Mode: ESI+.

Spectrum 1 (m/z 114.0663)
[114.0663,100%] (C4H8N3O+ precursor)
[86.0717,10%] (C3H8N3+)
[72.0449,3%] (C3H6NO+)
[104.0823,2%]
[68.0500,1%]
[96.0813,1%]
Interpretation: Ion formula C4H8N3O+; adduct and structure open. Elutes at 223 s. Collision energy 35.
Possible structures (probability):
  14% Creatinine, Cn1cc(O)nc1N as [M+H]+
  12% Creatine, CN(CC(=O)O)C(=N)N as [M+H-H2O]+
  74% other

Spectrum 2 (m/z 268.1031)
[136.0616,100%] (C5H6N5+)
[268.1031,3%] (C10H14N5O4+ precursor)
Interpretation: Ion formula C10H14N5O4+; adduct and structure open. Elutes at 226 s. Collision energy 35.
Possible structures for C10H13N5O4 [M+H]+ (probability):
  27% Adenosine, Nc1ncnc2c1ncn2C1OC(CO)C(O)C1O
  6% 2-(hydroxymethyl)-5-(2-imino-1H-purin-9-yl)oxolane-3,4-diol, N=c1nc2c(c[nH]1)ncn2C1OC(CO)C(O)C1O
  3% 2-(6-aminopurin-9-yl)-5-methoxyoxolane-3,4-diol, COC1OC(n2cnc3c(N)ncnc32)C(O)C1O
  64% other

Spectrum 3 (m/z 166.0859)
[120.0808,100%] (C8H10N+)
[131.0490,4%] (C9H7O+)
[166.0861,3%] (C9H12NO2+ precursor)
[103.0545,3%] (C8H7+)
Interpretation: Putatively Phenylalanine (C9H11NO2, [M+H]+): c1ccccc1CC(N)C(=O)O. Class: Organic acids and derivatives > Carboxylic acids and derivatives. Elutes at 230 s. Collision energy 35.

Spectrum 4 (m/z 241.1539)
[241.1543,100%] (C12H21N2O3+ precursor)
[171.1125,5%] (C8H15N2O2+)
[196.0964,2%] (C10H14NO3+)
[125.1072,2%] (C7H13N2+)
[128.1067,1%] (C7H14NO+)
[209.0592,1%]
[58.0659,1%] (C3H8N+)
[84.0813,1%] (C5H10N+)
[75.0447,1%] (C3H7O2+)
[126.0912,1%] (C7H12NO+)
[144.1022,1%] (C7H14NO2+)
Interpretation: Ion formula probably C12H21N2O3+. Elutes at 233 s. Collision energy 35.

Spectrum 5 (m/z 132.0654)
[90.0554,100%] (C3H8NO2+)
[114.0551,92%] (C5H8NO2+)
[72.0450,54%] (C3H6NO+)
[86.0967,18%]
[86.0604,17%] (C4H8NO+)
[132.0659,12%] (C5H10NO3+ precursor)
[88.0399,8%] (C3H6NO2+)
[104.0582,5%]
[65.9655,3%]
[90.9747,3%]
[93.0012,3%]
[79.0864,3%]
Interpretation: C5H10NO3+; most likely C5H9NO3 as [M+H]+. No structure assigned. Likely class: Carboxylic acids and derivatives. Elutes at 239 s. Collision energy 35.
Possible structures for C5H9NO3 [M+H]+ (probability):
  43% N-Acetyl-beta-alanine, CC(=O)NCCC(=O)O
  14% N-acetylalanine, CC(=O)NC(C)C(=O)O
  43% other

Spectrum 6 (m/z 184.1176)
[75.0446,100%] (C3H7O2+)
[167.0912,60%] (C6H15O5+)
[93.0550,44%] (C3H9O3+)
[119.0703,32%] (C5H11O3+)
[57.0342,24%] (C3H5O+)
[131.0702,23%] (C6H11O3+)
[149.0807,22%] (C6H13O4+)
[101.0600,10%] (C5H9O2+)
[87.0447,9%] (C4H7O2+)
[105.0553,4%]
[83.0498,3%]
[59.0500,2%]
Interpretation: C6H18NO5+; most likely C6H14O5 as [M+NH4]+. No structure assigned. Likely class: Glycerolipids. Elutes at 239 s. Collision energy 35.
Possible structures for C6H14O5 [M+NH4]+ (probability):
  48% Diglycerol, OCC(O)COCC(O)CO
  52% other

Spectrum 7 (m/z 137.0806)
[71.0497,100%] (C4H7O+)
[119.0703,38%] (C5H11O3+)
[83.0496,32%] (C5H7O+)
[101.0599,12%] (C5H9O2+)
[89.0601,8%] (C4H9O2+)
[137.0806,3%] (C5H13O4+ precursor)
Interpretation: Ion formula C5H13O4+; adduct and structure open. Likely class: Organooxygen compounds. Elutes at 245 s. Collision energy 35.

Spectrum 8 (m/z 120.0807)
[120.0808,100%] (C8H10N+ precursor)
[103.0544,18%] (C8H7+)
[93.0701,6%] (C7H9+)
[91.0546,2%] (C7H7+)
[74.0605,2%]
[72.0530,1%]
[118.0656,1%]
[102.0550,1%]
Interpretation: Ion formula C8H10N+; adduct and structure open. Elutes at 246 s. Collision energy 35.

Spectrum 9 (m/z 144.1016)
[100.0761,100%] (C5H10NO+)
[72.0815,59%] (C4H10N+)
[128.0709,49%] (C6H10NO2+)
[111.0444,34%]
[135.9275,13%]
Interpretation: Ion formula C7H14NO2+; adduct and structure open. Elutes at 255 s. Collision energy 35.

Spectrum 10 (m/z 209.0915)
[94.0654,100%] (C6H8N+ (*c1ccccc1N))
[146.0598,99%] (C9H8NO+)
[136.0755,66%] (C8H10NO+ (*CC(=O)c1ccccc1N))
[174.0547,64%] (C10H8NO2+)
[192.0652,52%] (C10H10NO3+)
[150.0547,43%] (C8H8NO2+)
[120.0444,34%] (C7H6NO+ (*C(=O)c1ccccc1N))
[118.0651,20%] (C8H8N+)
[74.0242,16%] (C2H4NO2+)
[99.0079,14%] (C4H3O3+)
[163.0864,9%] (C9H11N2O+)
[164.0704,8%] (C9H10NO2+)
[132.0444,8%] (C8H6NO+)
[104.0493,5%] (C7H6N+)
[88.0398,3%] (C3H6NO2+)
Interpretation: C10H12N2O3, seen as [M+H]+. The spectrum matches Kynurenine, Nc1ccccc1C(=O)CC(N)C(=O)O (MSI level 2). Class: Organic oxygen compounds > Organooxygen compounds. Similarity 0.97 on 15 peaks. Elutes at 262 s. Collision energy 35.

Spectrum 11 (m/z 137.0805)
[71.0498,100%] (C4H7O+)
[119.0704,37%] (C5H11O3+)
[83.0496,33%] (C5H7O+)
[101.0601,11%] (C5H9O2+)
[89.0602,8%] (C4H9O2+)
[119.0350,4%]
[110.0349,4%]
[137.0802,4%] (C5H13O4+ precursor)
Interpretation: Ion formula C5H13O4+; adduct and structure open. Likely class: Organooxygen compounds. Elutes at 268 s. Collision energy 35.

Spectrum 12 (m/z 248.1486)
[85.0288,100%] (C4H5O2+)
[248.1489,45%] (C11H22NO5+ precursor)
[103.0392,19%] (C4H7O3+)
[189.0755,18%] (C8H13O5+)
[60.0815,8%] (C3H10N+)
[145.0493,7%]
[144.1017,5%] (C7H14NO2+)
[87.0444,5%]
[124.0868,3%]
[125.0908,3%]
[85.0492,2%]
Interpretation: [M+H]+ of CAR 4:0;O, C11H21NO5; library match, given at the level the spectrum supports. Class: acylcarnitine. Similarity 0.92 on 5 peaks. Elutes at 272 s. Collision energy 35.

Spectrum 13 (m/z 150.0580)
[104.0531,100%] (C4H10NS+)
[133.0316,73%] (C5H9O2S+)
[102.0552,25%] (C4H8NO2+)
[56.0502,17%] (C3H6N+)
[61.0113,17%] (C2H5S+)
[150.0581,15%] (C5H12NO2S+ precursor)
[87.0267,8%] (C4H7S+)
[74.0605,5%] (C3H8NO+)
[74.0241,3%] (C2H4NO2+)
Interpretation: Putatively Methionine (C5H11NO2S, [M+H]+): CSCCC(N)C(=O)O. (Organic acids and derivatives > Carboxylic acids and derivatives). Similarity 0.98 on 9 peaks. Elutes at 278 s. Collision energy 35.

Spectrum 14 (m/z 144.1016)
[144.1017,100%] (C7H14NO2+ precursor)
[98.0603,1%] (C5H8NO+)
[84.0813,1%] (C5H10N+)
[58.0658,1%] (C3H8N+)
Interpretation: Ion formula C7H14NO2+; adduct and structure open. Elutes at 281 s. Collision energy 35.

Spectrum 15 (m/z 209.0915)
[94.0655,100%] (C6H8N+ (*c1ccccc1N))
[146.0599,97%] (C9H8NO+)
[174.0549,69%] (C10H8NO2+)
[136.0756,64%] (C8H10NO+ (*CC(=O)c1ccccc1N))
[192.0653,50%] (C10H10NO3+)
[150.0548,40%] (C8H8NO2+)
[120.0445,31%] (C7H6NO+ (*C(=O)c1ccccc1N))
[118.0653,19%] (C8H8N+)
[74.0242,18%] (C2H4NO2+)
[99.0080,13%] (C4H3O3+)
[164.0704,10%] (C9H10NO2+)
[163.0867,10%] (C9H11N2O+)
[132.0446,6%] (C8H6NO+)
[104.0500,5%] (C7H6N+)
[88.0400,3%] (C3H6NO2+)
[94.0893,2%]
Interpretation: Kynurenine, C10H12N2O3, [M+H]+, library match (level 2). SMILES Nc1ccccc1C(=O)CC(N)C(=O)O No standard was run, so an isomer is possible. Compound class: Organooxygen compounds. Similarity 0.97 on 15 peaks. Elutes at 284 s. Collision energy 35.

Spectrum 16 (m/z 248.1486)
[85.0288,100%] (C4H5O2+)
[248.1489,46%] (C11H22NO5+ precursor)
[103.0393,20%] (C4H7O3+)
[189.0756,19%] (C8H13O5+)
[60.0815,8%] (C3H10N+)
[145.0494,8%]
[144.1017,6%] (C7H14NO2+)
[87.0445,5%]
Interpretation: C11H21NO5, seen as [M+H]+: CAR 4:0;O. Compound class: acylcarnitine. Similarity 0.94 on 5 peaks. Elutes at 294 s. Collision energy 35.

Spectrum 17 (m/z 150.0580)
[104.0531,100%] (C4H10NS+)
[133.0316,77%] (C5H9O2S+)
[56.0502,24%] (C3H6N+)
[102.0552,23%] (C4H8NO2+)
[61.0113,18%] (C2H5S+)
[150.0582,17%] (C5H12NO2S+ precursor)
[87.0267,7%] (C4H7S+)
[74.0606,4%] (C3H8NO+)
[104.0257,3%]
[84.0449,2%] (C4H6NO+)
[74.0243,2%] (C2H4NO2+)
Interpretation: C5H11NO2S, seen as [M+H]+. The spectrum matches Methionine, CSCCC(N)C(=O)O (MSI level 2). A positional isomer or stereoisomer could give the same spectrum. Class: Carboxylic acids and derivatives. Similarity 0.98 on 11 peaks. Elutes at 300 s. Collision energy 35.

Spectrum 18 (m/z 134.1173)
[98.0967,100%] (C6H12N+)
[134.1174,74%] (C6H16NO2+ precursor)
[116.1071,38%] (C6H14NO+)
[70.0657,2%] (C4H8N+)
Interpretation: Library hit: Diisopropanolamine; C6H15NO2; [M+H]+; C(C)(O)CNCC(C)O. Isomers are not excluded. Elutes at 312 s. Collision energy 35.

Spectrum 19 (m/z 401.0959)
[119.0703,100%] (C5H11O3+)
[201.0520,61%] (C5H14O6P+)
[101.0600,59%] (C5H9O2+)
[71.0497,32%] (C4H7O+)
[137.0807,22%] (C5H13O4+)
[83.0496,18%] (C5H7O+)
[89.0601,9%] (C4H9O2+)
[82.9897,7%] (H4O3P+)
[165.0309,5%] (C5H10O4P+)
[119.1044,2%]
Interpretation: Ion formula C10H27O12P2+; adduct and structure open. Elutes at 316 s. Collision energy 35.

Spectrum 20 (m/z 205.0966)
[188.0704,100%] (C11H10NO2+)
[146.0599,90%] (C9H8NO+)
[144.0806,15%] (C10H10N+)
[159.0914,11%] (C10H11N2+)
[118.0652,7%] (C8H8N+)
[170.0598,6%] (C11H8NO+)
[132.0806,5%] (C9H10N+)
[85.0288,4%]
[86.0323,3%]
Interpretation: Putatively Tryptophan (C11H12N2O2, [M+H]+): NC(Cc1c[nH]c2ccccc12)C(=O)O Alternative with the same formula: O=C(O)CNCc1c[nH]c2ccccc12. (Organoheterocyclic compounds > Indoles and derivatives). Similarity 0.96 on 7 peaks. Elutes at 319 s. Collision energy 35.

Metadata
Source: Mus musculus
Acquired on: Thermo Q Exactive Orbitrap
Study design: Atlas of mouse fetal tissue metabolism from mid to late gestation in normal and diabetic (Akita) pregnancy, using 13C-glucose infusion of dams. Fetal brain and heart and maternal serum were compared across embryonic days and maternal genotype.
Sample metadata: genotype: Akita diabetic dam; material: fetal heart; time: embryonic day 12; treatment: 13C-glucose infusion of dam for 3 hours; health: diabetic pregnancy (hyperglycemic)
Data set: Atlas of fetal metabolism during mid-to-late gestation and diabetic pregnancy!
